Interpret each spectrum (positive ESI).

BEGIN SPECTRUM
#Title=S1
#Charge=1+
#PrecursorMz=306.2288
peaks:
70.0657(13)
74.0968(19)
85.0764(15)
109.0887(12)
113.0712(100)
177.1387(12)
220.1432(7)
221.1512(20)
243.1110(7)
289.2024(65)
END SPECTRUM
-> Best ion formula, uncertain: C16H28N5O+. Estimated probability 0.62. It comes off at 426 s.
Peak formulas, by exact mass: 289.2024 = C16H25N4O+ (NH3 lost); 177.1387 = C11H17N2+ (C5H11N3O lost); 113.0712 = C5H9N2O+ (C11H19N3 lost); 85.0764 = C4H9N2+; 74.0968 = C4H12N+; 70.0657 = C4H8N+

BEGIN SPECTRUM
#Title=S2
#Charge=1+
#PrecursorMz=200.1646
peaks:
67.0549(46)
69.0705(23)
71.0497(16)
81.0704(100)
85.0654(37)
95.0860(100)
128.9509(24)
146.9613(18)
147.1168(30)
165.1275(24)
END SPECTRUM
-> Composition C11H22NO2+; not identified further. Estimated probability 0.96. It comes off at 417 s.
Peak formulas, by exact mass: 165.1275 = C11H17O+ (H2O + NH3 lost); 147.1168 = C11H15+ (2 H2O + NH3 lost); 95.0860 = C7H11+ (C4H11NO2 lost); 85.0654 = C5H9O+ (C6H13NO lost); 81.0704 = C6H9+ (C5H13NO2 lost); 71.0497 = C4H7O+ (C7H15NO lost); 69.0705 = C5H9+ (C6H13NO2 lost); 67.0549 = C5H7+ (C6H15NO2 lost)

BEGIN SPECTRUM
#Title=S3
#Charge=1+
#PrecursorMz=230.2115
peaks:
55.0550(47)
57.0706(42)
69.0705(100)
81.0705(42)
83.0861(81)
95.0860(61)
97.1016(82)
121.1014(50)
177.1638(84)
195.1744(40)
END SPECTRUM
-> Composition C13H28NO2+; not identified further. Estimated probability 0.99. It comes off at 416 s.
Peak formulas, by exact mass: 195.1744 = C13H23O+ (H2O + NH3 lost); 177.1638 = C13H21+ (2 H2O + NH3 lost); 121.1014 = C9H13+ (C4H15NO2 lost); 97.1016 = C7H13+ (C6H15NO2 lost); 95.0860 = C7H11+ (C6H17NO2 lost); 83.0861 = C6H11+ (C7H17NO2 lost); 81.0705 = C6H9+ (C7H19NO2 lost); 69.0705 = C5H9+ (C8H19NO2 lost); 57.0706 = C4H9+ (C9H19NO2 lost); 55.0550 = C4H7+ (C9H21NO2 lost)

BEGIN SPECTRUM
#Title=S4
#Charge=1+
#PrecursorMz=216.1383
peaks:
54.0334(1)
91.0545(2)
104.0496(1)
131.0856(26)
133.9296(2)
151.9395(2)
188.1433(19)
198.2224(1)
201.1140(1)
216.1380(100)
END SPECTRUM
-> Composition C14H18NO+; not identified further. Estimated probability 0.97. It comes off at 421 s.
Peak formulas, by exact mass: 216.1380 = C14H18NO+ precursor; 188.1433 = C13H18N+ (CO lost); 131.0856 = C10H11+ (C4H7NO lost); 104.0496 = C7H6N+ (C7H12O lost); 91.0545 = C7H7+ (C7H11NO lost)

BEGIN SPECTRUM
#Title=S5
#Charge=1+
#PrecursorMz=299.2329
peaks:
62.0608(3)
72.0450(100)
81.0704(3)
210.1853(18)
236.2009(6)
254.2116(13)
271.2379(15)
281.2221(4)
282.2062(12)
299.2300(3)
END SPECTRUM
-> Best ion formula, uncertain: C16H31N2O3+. Estimated probability 0.77. It comes off at 425 s.
Peak formulas, by exact mass: 271.2379 = C15H31N2O2+ (CO lost); 254.2116 = C15H28NO2+ (CH3NO lost); 236.2009 = C15H26NO+ (CH5NO2 lost); 210.1853 = C13H24NO+ (C3H7NO2 lost); 72.0450 = C3H6NO+

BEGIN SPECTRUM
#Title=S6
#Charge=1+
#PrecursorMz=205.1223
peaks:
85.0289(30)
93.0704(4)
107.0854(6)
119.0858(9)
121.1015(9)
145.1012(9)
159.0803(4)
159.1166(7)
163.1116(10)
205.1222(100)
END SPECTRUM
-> Composition C13H17O2+; not identified further. Estimated probability 1.00. It comes off at 426 s.
Peak formulas, by exact mass: 205.1222 = C13H17O2+ precursor; 163.1116 = C11H15O+ (C2H2O lost); 159.1166 = C12H15+ (CH2O2 lost); 159.0803 = C11H11O+ (C2H6O lost); 145.1012 = C11H13+ (C2H4O2 lost); 121.1015 = C9H13+ (C4H4O2 lost); 119.0858 = C9H11+ (C4H6O2 lost); 107.0854 = C8H11+ (C5H6O2 lost); 93.0704 = C7H9+ (C6H8O2 lost); 85.0289 = C4H5O2+ (C9H12 lost)

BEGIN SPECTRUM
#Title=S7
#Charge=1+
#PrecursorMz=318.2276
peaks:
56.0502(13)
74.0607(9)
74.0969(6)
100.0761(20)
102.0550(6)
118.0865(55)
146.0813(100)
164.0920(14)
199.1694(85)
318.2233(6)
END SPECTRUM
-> Likely formula C16H31NO5 ([M+H]+, ion C16H32NO5+). Class: Carboxylic acids and derivatives. Estimated probability 0.99. It comes off at 416 s.
Peak formulas, by exact mass: 199.1694 = C12H23O2+ (C4H9NO3 lost); 164.0920 = C6H14NO4+ (C10H18O lost); 146.0813 = C6H12NO3+ (C10H20O2 lost); 118.0865 = C5H12NO2+; 102.0550 = C4H8NO2+; 100.0761 = C5H10NO+; 74.0969 = C4H12N+; 74.0607 = C3H8NO+; 56.0502 = C3H6N+
Ranked candidates for C16H31NO5 [M+H]+: 0.12 CCCCCCCCCC(=O)OCCN(CCO)CC(=O)O (in silico); 0.88 something else

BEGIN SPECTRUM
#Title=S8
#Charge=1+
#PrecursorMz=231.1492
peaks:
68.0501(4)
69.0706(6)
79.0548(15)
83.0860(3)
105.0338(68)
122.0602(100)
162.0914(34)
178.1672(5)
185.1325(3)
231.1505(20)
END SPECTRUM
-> Likely formula C14H18N2O ([M+H]+, ion C14H19N2O+). Estimated probability 0.94. It comes off at 414 s.
Peak formulas, by exact mass: 231.1505 = C14H19N2O+ precursor; 162.0914 = C10H12NO+ (C4H7N lost); 122.0602 = C7H8NO+ (C7H11N lost); 105.0338 = C7H5O+ (C7H14N2 lost); 79.0548 = C6H7+ (C8H12N2O lost); 69.0706 = C5H9+ (C9H10N2O lost)

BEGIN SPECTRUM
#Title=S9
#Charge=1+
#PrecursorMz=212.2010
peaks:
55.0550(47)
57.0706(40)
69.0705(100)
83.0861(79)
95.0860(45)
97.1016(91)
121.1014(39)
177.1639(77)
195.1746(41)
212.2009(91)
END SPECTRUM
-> Composition C13H26NO+; not identified further. Estimated probability 1.00. It comes off at 417 s.
Peak formulas, by exact mass: 212.2009 = C13H26NO+ precursor; 195.1746 = C13H23O+ (NH3 lost); 177.1639 = C13H21+ (H2O + NH3 lost); 97.1016 = C7H13+ (C6H13NO lost); 95.0860 = C7H11+ (C6H15NO lost); 83.0861 = C6H11+ (C7H15NO lost); 69.0705 = C5H9+ (C8H17NO lost); 57.0706 = C4H9+ (C9H17NO lost); 55.0550 = C4H7+ (C9H19NO lost)

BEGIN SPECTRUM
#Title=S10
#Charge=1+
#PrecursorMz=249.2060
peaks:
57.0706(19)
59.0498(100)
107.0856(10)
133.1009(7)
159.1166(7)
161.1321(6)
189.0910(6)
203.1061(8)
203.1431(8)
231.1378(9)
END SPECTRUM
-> Likely formula C13H28O4 ([M+H]+, ion C13H29O4+). Class: Organooxygen compounds. Estimated probability 0.97. It comes off at 429 s.
Peak formulas, by exact mass: 161.1321 = C12H17+ (CH12O4 lost); 133.1009 = C10H13+ (C3H16O4 lost); 107.0856 = C8H11+ (C5H18O4 lost); 59.0498 = C3H7O+ (C10H22O3 lost); 57.0706 = C4H9+ (C9H20O4 lost)

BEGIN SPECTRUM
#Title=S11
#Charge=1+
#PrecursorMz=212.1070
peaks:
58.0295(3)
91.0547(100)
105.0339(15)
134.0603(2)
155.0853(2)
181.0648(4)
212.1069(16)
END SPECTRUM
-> Composition C14H14NO+; not identified further. Class: Benzene and substituted derivatives. Estimated probability 1.00. It comes off at 427 s.
Peak formulas, by exact mass: 212.1069 = C14H14NO+ precursor; 105.0339 = C7H5O+ (C7H9N lost); 91.0547 = C7H7+ (C7H7NO lost)

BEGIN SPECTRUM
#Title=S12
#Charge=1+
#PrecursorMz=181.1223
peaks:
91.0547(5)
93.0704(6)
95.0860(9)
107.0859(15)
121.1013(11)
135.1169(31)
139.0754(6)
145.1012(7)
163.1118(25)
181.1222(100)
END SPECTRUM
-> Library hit: Dihydroactinidiolide; C11H16O2; [M+H]+; CC1(C)CCCC2(C)OC(=O)C=C12. Compound class: Organoheterocyclic compounds / Benzofurans. It comes off at 424 s.
Peak formulas, by exact mass: 181.1222 = C11H17O2+ precursor; 163.1118 = C11H15O+ (H2O lost); 145.1012 = C11H13+ (2 H2O lost); 139.0754 = C8H11O2+ (C3H6 lost); 135.1169 = C10H15+ (CH2O2 lost); 121.1013 = C9H13+ (C2H4O2 lost); 107.0859 = C8H11+ (C3H6O2 lost); 95.0860 = C7H11+ (C4H6O2 lost); 93.0704 = C7H9+ (C4H8O2 lost); 91.0547 = C7H7+ (C4H10O2 lost)

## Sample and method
Source given for the study: environmental samples
MS platform: Q Exactive
Setting: CTD cast seawater
Method: LC-MS/MS positive mode, Q Exactive
Material: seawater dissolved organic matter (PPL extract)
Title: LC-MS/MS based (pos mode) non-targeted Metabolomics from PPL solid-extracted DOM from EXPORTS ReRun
Keywords: dom, EXPORTS, Marine Metabolomics
